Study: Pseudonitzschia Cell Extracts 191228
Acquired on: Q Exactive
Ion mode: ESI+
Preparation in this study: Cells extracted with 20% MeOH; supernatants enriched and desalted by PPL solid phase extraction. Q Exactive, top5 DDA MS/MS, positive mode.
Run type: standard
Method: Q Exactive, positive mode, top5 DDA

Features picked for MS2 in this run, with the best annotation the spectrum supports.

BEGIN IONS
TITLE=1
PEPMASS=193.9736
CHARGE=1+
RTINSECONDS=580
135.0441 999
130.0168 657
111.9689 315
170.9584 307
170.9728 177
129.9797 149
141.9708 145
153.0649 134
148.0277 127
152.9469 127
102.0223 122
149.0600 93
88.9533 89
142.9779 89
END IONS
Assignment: No annotation.

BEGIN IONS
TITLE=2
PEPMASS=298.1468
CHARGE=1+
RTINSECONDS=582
123.1170 999 C9H15+
141.1273 831 C9H17O+
298.1461 540 C15H24NO3S+ (precursor)
81.0704 214 C6H9+
280.1362 116
124.1202 69
END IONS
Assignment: Best ion formula, uncertain: C15H24NO3S+. Estimated probability 0.84.

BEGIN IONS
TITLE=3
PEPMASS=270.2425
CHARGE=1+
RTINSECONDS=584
95.0859 999 C7H11+
270.2429 923 C16H32NO2+ (precursor)
97.1015 882 C7H13+
83.0860 801 C6H11+
81.0705 788 C6H9+
217.1951 754 C16H25+
109.1014 732 C8H13+
123.1170 609 C9H15+
111.1171 557 C8H15+
235.2054 472 C16H27O+
137.1325 443 C10H17+
135.1166 367 C10H15+
121.1014 353 C9H13+
225.2207 344
161.1317 312
207.2110 311 C15H27+
147.1163 299 C11H15+
253.2156 297
END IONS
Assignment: The ion is C16H32NO2+. Estimated probability 0.99.

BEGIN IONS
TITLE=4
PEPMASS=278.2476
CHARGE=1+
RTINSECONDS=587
95.0859 999 C7H11+
81.0704 916 C6H9+
261.2208 822
109.1015 559 C8H13+
243.2104 544 C18H27+
278.2478 407 C18H32NO+ (precursor)
121.1012 404 C9H13+
213.9224 347
173.1322 340
149.1326 338 C11H17+
93.0704 302 C7H9+
135.1170 296 C10H15+
123.1170 283 C9H15+
163.1477 275 C12H19+
137.1326 259 C10H17+
177.1639 239 C13H21+
79.0550 197 C6H7+
107.0858 180 C8H11+
END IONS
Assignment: The ion is C18H32NO+. Estimated probability 0.96.

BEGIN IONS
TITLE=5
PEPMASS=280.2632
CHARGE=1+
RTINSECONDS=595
95.0859 999 C7H11+
81.0704 941 C6H9+
109.1014 639 C8H13+
245.2261 633 C18H29+
263.2367 596 C18H31O+
83.0861 548 C6H11+
280.2632 497 C18H34NO+ (precursor)
97.1016 414 C7H13+
133.1012 357 C10H13+
123.1169 344 C9H15+
121.1013 298 C9H13+
147.1167 269 C11H15+
119.0857 268 C9H11+
161.1322 261
93.0703 231 C7H9+
107.0858 223 C8H11+
135.1168 210 C10H15+
149.1323 194 C11H17+
END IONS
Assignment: The ion is C18H34NO+. Estimated probability 0.99.

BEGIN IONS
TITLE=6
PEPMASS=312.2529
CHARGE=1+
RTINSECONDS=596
127.1118 999 C8H15O+
133.1013 769 C10H13+
169.1221 756 C10H17O2+
277.2158 726
187.1329 706 C10H19O3+
186.1489 692 C10H20NO2+
109.1014 665 C8H13+
179.1429 633 C12H19O+
81.0705 622 C6H9+
151.1117 512 C10H15O+
168.1385 420 C10H18NO+
193.1587 349 C13H21O+
125.0962 332 C8H13O+
85.0653 281 C5H9O+
137.0960 262 C9H13O+
93.0703 245 C7H9+
154.1227 245 C9H16NO+
123.1170 237 C9H15+
END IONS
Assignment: The ion is C18H34NO3+. Estimated probability 1.00.

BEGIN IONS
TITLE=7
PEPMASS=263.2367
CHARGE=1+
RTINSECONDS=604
263.2368 999 C18H31O+ (precursor)
95.0860 675 C7H11+
81.0704 646 C6H9+
109.1015 450 C8H13+
245.2263 342 C18H29+
123.1169 229 C9H15+
161.1325 197 C12H17+
121.1012 180 C9H13+
93.0703 168 C7H9+
133.1011 145 C10H13+
137.1322 134 C10H17+
163.1482 131 C12H19+
79.0549 107 C6H7+
147.1162 103 C11H15+
119.0856 99 C9H11+
135.1165 95 C10H15+
83.0862 94 C6H11+
149.1326 93 C11H17+
END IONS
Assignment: The ion is C18H31O+. Class: Fatty Acyls. Estimated probability 1.00.

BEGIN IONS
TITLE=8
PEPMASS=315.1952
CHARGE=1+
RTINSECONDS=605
187.1117 999 C13H15O+
315.1955 668 C20H27O3+ (precursor)
269.1897 103 C19H25O+
199.1116 79 C14H15O+
227.1424 60
213.1277 49 C15H17O+
END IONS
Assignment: [M+H]+ of 1,4a-dimethyl-9-oxo-7-propan-2-yl-3,4,10,10a-tetrahydro-2H-phenanthrene-1-carboxylic acid (C20H26O3); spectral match. CC(C)c1ccc2c(c1)C(=O)CC1C(C)(C(=O)O)CCCC21C

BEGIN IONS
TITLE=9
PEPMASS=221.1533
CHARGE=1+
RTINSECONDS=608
165.0910 999 C10H13O2+
221.1537 356 C14H21O2+ (precursor)
137.0960 242 C9H13O+
137.0598 239 C8H9O2+
151.0753 211 C9H11O2+
90.9771 189
147.0804 163 C10H11O+
119.0858 127 C9H11+
175.1478 63 C13H19+
END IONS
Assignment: The ion is C14H21O2+. Estimated probability 1.00.

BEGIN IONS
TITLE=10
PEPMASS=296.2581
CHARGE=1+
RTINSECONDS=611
279.2315 999 C18H31O2+
127.1118 848 C8H15O+
169.1221 412 C10H17O2+
109.1014 375 C8H13+
135.1168 331 C10H15+
95.0859 304 C7H11+
296.2583 293 C18H34NO2+ (precursor)
81.0704 289 C6H9+
261.2209 178 C18H29O+
153.1273 145 C10H17O+
119.0857 139 C9H11+
123.1169 136 C9H15+
93.0703 120 C7H9+
121.1013 109 C9H13+
107.0858 106 C8H11+
243.2104 87 C18H27+
139.1117 82 C9H15O+
137.0960 73 C9H13O+
END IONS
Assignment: The ion is C18H34NO2+. Estimated probability 0.98.

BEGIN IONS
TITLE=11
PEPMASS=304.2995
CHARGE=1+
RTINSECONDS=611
304.2997 999 C21H38N+ (precursor)
91.0547 425 C7H7+
212.2371 234 C14H30N+
129.0545 21
90.9771 17
END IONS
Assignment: The ion is C21H38N+. Class: Benzene and substituted derivatives. Estimated probability 1.00.

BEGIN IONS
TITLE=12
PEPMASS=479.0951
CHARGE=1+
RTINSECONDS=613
479.0955 999 C30H23S3+ (precursor)
402.0562 336 C24H18S3+•
293.0453 196 C18H13S2+
217.0137 59 C12H9S2+
184.0344 20
260.0656 15
END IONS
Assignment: Ion C30H23S3+, likely [M]+ of C30H23S3; structure open. Class: Thioethers. Estimated probability 0.94.
Candidates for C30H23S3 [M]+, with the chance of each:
phenyl-bis(4-phenylsulfanylphenyl)sulfanium, c1ccc(Sc2ccc([S+](c3ccccc3)c3ccc(Sc4ccccc4)cc3)cc2)cc1: 45%
c1ccc(Sc2ccc(Sc3ccc([S+](c4ccccc4)c4ccccc4)cc3)cc2)cc1: 9%
none of these: 46%

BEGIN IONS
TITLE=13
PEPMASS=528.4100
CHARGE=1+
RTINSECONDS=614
89.0602 999 C4H9O2+
133.0859 515 C6H13O3+
177.1121 230 C8H17O4+
85.1017 205 C6H13+
511.3824 80
117.0910 76 C6H13O2+
371.2252 71
221.1382 61 C10H21O5+
185.1898 61 C12H25O+
87.0448 58 C4H7O2+
273.2429 52 C16H33O3+
327.2014 42 C14H31O8+
END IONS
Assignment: Ion C26H58NO9+, likely [M+NH4]+ of C26H54O9; structure open. Class: Organooxygen compounds. Estimated probability 0.92.
Candidates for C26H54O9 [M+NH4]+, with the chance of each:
CCCCCCCCCCOCCOCCOCCOCCOCCOCCOCCOCCO: 47%
CC(C)CCCCCCCOCCOCCOCCOCCOCCOCCOCCOCCO: 8%
CCCCCC(CCC)COCCOCCOCCOCCOCCOCCOCCOCCO: 4%
none of these: 41%

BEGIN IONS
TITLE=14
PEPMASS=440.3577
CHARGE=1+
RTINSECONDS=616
89.0602 999 C4H9O2+
133.0860 589 C6H13O3+
423.3312 259 C22H47O7+
283.1748 253 C12H27O7+
85.1017 207 C6H13+
177.1117 178 C8H17O4+
90.9771 178
158.9643 65
273.2437 64
358.1519 53
229.2165 53 C14H29O2+
END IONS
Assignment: Ion C22H50NO7+, likely [M+NH4]+ of C22H46O7; structure open. Class: Organooxygen compounds. Estimated probability 0.97.
Candidates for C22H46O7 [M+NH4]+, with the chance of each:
CCCCCCCCCCOCCOCCOCCOCCOCCOCCO: 45%
CC(C)CCCCCCCOCCOCCOCCOCCOCCOCCO: 6%
none of these: 49%

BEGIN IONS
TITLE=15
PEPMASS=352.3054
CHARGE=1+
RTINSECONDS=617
89.0602 999
335.2788 456
133.0859 420
195.1226 397 C8H19O5+
85.1017 210 C6H13+
177.1120 100
185.1537 72 C11H21O2+
107.0706 68 C4H11O3+
151.0966 50 C6H15O4+
155.1427 49 C10H19O+
229.2161 49
83.0861 42 C6H11+
END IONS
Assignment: Ion C18H42NO5+, likely [M+NH4]+ of C18H38O5; structure open. Class: Organooxygen compounds. Estimated probability 0.99.
Candidates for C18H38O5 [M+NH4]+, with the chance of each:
2-[2-[2-(2-decoxyethoxy)ethoxy]ethoxy]ethanol, CCCCCCCCCCOCCOCCOCCOCCO: 37%
2-[2-[2-[2-(8-methylnonoxy)ethoxy]ethoxy]ethoxy]ethanol, CC(C)CCCCCCCOCCOCCOCCOCCO: 5%
none of these: 58%

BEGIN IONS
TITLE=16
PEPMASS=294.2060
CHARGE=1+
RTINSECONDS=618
221.1170 999 C13H17O3+
203.1066 397
161.0960 306 C11H13O+
165.0547 166 C9H9O3+
175.1114 86 C12H15O+
179.1067 63 C11H15O2+
END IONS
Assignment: The ion is C17H28NO3+. Class: Benzene and substituted derivatives. Estimated probability 1.00.

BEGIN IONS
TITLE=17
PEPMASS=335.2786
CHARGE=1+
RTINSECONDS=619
89.0602 999
133.0857 301
195.1226 230 C8H19O5+
85.1017 216 C6H13+
201.1647 169
245.0625 159
305.0827 134
275.0735 107
308.1622 105
90.9770 98
103.0392 83 C4H7O3+
294.2121 75
308.1291 68
215.0525 60
177.1118 54
169.9163 50
225.1455 50
109.1023 48 C8H13+
END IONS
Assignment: Ion C18H39O5+, likely [M+H]+ of C18H38O5; structure open. Class: Organooxygen compounds. Estimated probability 0.98.
Candidates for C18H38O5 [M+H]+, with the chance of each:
2-[2-[2-(2-decoxyethoxy)ethoxy]ethoxy]ethanol, CCCCCCCCCCOCCOCCOCCOCCO: 45%
2-[2-[2-[2-(3-methylnonoxy)ethoxy]ethoxy]ethoxy]ethanol, CCCCCCC(C)CCOCCOCCOCCOCCO: 4%
none of these: 51%

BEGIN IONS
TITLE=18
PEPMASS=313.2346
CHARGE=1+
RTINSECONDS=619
157.1223 999 C9H17O2+
313.2356 603 C16H34NaO4+ (precursor)
99.0809 244 C6H11O+
139.1116 184 C9H15O+
121.1014 105 C9H13+
81.0704 92 C6H9+
93.0703 74 C7H9+
95.0860 58 C7H11+
97.1018 50 C7H13+
197.1542 47
END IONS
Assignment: The ion is C16H34NaO4+. Class: Organooxygen compounds. This ion alone may not settle the call. Estimated probability 0.98.

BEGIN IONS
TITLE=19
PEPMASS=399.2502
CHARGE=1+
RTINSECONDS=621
199.0728 999 C6H16O5P+
299.1614 424
101.0964 346 C6H13O+
83.0860 254 C6H11+
143.0103 162 C2H8O5P+
98.9845 152 H4O4P+
399.2501 73 C18H40O7P+ (precursor)
124.9998 55 C2H6O4P+
END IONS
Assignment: The ion is C18H40O7P+. Class: Organic phosphoric acids and derivatives. Estimated probability 1.00.

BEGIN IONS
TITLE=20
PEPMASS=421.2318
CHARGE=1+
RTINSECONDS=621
421.2321 999 C18H39NaO7P+ (precursor)
146.9816 303 C2H5NaO4P+
321.1432 293
221.0546 102 C6H15NaO5P+
203.0441 62 C6H13NaO4P+
141.0884 15 C6H14NaO2+
END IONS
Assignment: Ion C18H39NaO7P+, likely [M+Na]+ of C18H39O7P; structure open. Estimated probability 1.00.
Candidates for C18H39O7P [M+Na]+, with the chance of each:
Tri(butoxyethyl)phosphate, CCCCOCCOP(=O)(OCCOCCCC)OCCOCCCC: 17%
none of these: 83%

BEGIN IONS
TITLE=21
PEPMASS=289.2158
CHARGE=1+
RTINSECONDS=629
271.2055 999 C19H27O+
215.1433 296 C15H19O+
229.1949 274 C17H25+
227.1795 263 C17H23+
253.1951 261 C19H25+
289.2142 223 C19H29O2+ (precursor)
85.0653 222 C5H9O+
171.1168 218 C13H15+
197.1325 214
166.0974 187
90.9772 183
145.1012 167 C11H13+
211.1485 139 C16H19+
124.0871 107
157.1010 98 C12H13+
173.1327 89 C13H17+
131.0857 87 C10H11+
187.1118 86 C13H15O+
END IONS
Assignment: The ion is C19H29O2+. Estimated probability 1.00.

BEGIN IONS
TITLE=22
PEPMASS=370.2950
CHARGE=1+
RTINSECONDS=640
227.1276 999 C12H19O4+
121.0650 636 C8H9O+
165.0910 502 C10H13O2+
89.0602 282
85.1017 238 C6H13+
133.0860 195
93.0704 83 C7H9+
139.0753 83 C8H11O2+
147.0804 42 C10H11O+
209.1178 40
END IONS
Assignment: Ion C21H40NO4+, likely [M+NH4]+ of C21H36O4; structure open. Estimated probability 0.99.
Candidates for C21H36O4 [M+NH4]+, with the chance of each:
CCCCCCC(C)(C)c1ccc(OCCOCCOCCO)cc1: 29%
none of these: 71%

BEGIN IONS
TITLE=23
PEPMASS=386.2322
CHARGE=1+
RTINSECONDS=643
107.0494 999 C7H7O+
229.0857 313 C14H13O3+
191.1066 269 C12H15O2+
163.1116 220 C11H15O+
285.1482 208 C18H21O3+
207.1013 93 C12H15O3+
313.1397 71
135.0439 59 C8H7O2+
386.2341 58 C23H32NO4+ (precursor)
177.1272 53 C12H17O+
201.0904 45
87.0446 44 C4H7O2+
257.0804 41 C15H13O4+
END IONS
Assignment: Ion C23H32NO4+, likely [M+NH4]+ of C23H28O4; structure open. Class: Benzene and substituted derivatives. Estimated probability 0.91.
Candidates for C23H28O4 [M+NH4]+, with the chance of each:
CC(C)(C)c1cc(C=O)cc(Cc2cc(C=O)cc(C(C)(C)C)c2O)c1O: 12%
CC(C)(C)c1cc(Cc2ccc(OC=O)c(C(C)(C)C)c2)ccc1OC=O (in silico): 3%
none of these: 85%

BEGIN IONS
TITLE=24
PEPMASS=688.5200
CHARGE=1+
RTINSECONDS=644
89.0602 999 C4H9O2+
133.0860 560 C6H13O3+
177.1121 195 C8H17O4+
85.1018 188 C6H13+
117.0913 94 C6H13O2+
87.0446 83 C4H7O2+
257.2470 67
671.4951 52 C34H71O12+
301.2748 49 C18H37O3+
97.1016 47 C7H13+
END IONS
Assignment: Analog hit: Polidocanol | CCCCCCCCCCCCOCCOCCOCCOCCOCCOCCOCCOCCOCCO | [M+NH4]+ | delta +88.0524 | +C4H8O2. (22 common, 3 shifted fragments) Ion C34H74NO12+, neutral C34H70O12. The scaffold is a hypothesis.

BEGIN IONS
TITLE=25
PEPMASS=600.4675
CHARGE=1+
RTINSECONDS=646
89.0602 999 C4H9O2+
133.0859 579 C6H13O3+
85.1017 181 C6H13+
177.1119 176 C8H17O4+
583.4404 94
257.2470 90
117.0913 79 C6H13O2+
200.9522 75
87.0445 74 C4H7O2+
301.2733 51
END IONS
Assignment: Ion C30H66NO10+, likely [M+NH4]+ of C30H62O10; structure open. Class: Organooxygen compounds. Estimated probability 0.96.
Candidates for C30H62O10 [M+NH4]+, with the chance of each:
CCCCCCCCCCOCC(C)OCC(C)OCCOCCOCCOCCOCCOCCOCCO: 51%
Polidocanol, CCCCCCCCCCCCOCCOCCOCCOCCOCCOCCOCCOCCOCCO: 3%
none of these: 46%

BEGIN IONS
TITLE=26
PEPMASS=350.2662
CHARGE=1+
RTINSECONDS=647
350.2664 999 C19H37NNaO3+ (precursor)
304.2608 827 C18H35NNaO+
151.0964 163
89.0601 110
85.1016 106 C6H13+
133.0861 47
185.1536 45 C11H21O2+
333.3007 38
END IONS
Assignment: The ion is C19H37NNaO3+. This ion alone may not settle the call. Estimated probability 0.95.

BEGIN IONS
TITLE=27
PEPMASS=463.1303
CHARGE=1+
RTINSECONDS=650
299.0613 999 C16H13NO3S+•
223.0635 585
225.0427 565
167.0551 201
355.0694 179 C19H10F3N2O2+
91.0579 158 C4H11S+
285.0093 152
90.9770 107
283.0304 102 C15H9NO3S+•
281.0500 99
227.0216 91
297.0826 81 C20H10FN2+
149.0449 65
158.9639 59
359.0281 47
END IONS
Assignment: The ion is C23H22F3N2O3S+. Estimated probability 0.99.

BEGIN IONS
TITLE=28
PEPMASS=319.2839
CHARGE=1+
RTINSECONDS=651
89.0602 999
151.0964 327 C6H15O4+
85.1017 267 C6H13+
133.0858 179
95.0859 59
107.0705 56 C4H11O3+
109.1014 44
81.0703 42
END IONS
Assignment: Formula C18H38O4, ion [M+H]+. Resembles Triethylene Glycol Monododecyl Ether (CCCCCCCCCCCCOCCOCCOCCO) but not peak for peak; possibly an isomer. Branching and double-bond position are not determined by this spectrum.

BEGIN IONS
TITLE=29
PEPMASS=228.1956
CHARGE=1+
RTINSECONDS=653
95.0859 999 C7H11+
175.1480 703 C13H19+
109.1014 626 C8H13+
81.0704 346 C6H9+
83.0860 345 C6H11+
193.1586 282 C13H21O+
97.1015 246 C7H13+
133.1012 220 C10H13+
90.9770 215
119.0856 194 C9H11+
228.1968 143 C13H26NO2+ (precursor)
151.1479 120 C11H19+
147.1166 118 C11H15+
93.0703 117 C7H9+
111.0807 101 C7H11O+
91.9805 94
211.1691 89 C13H23O2+
137.0959 83
END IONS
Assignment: The ion is C13H26NO2+. Class: Fatty Acyls. Estimated probability 1.00.
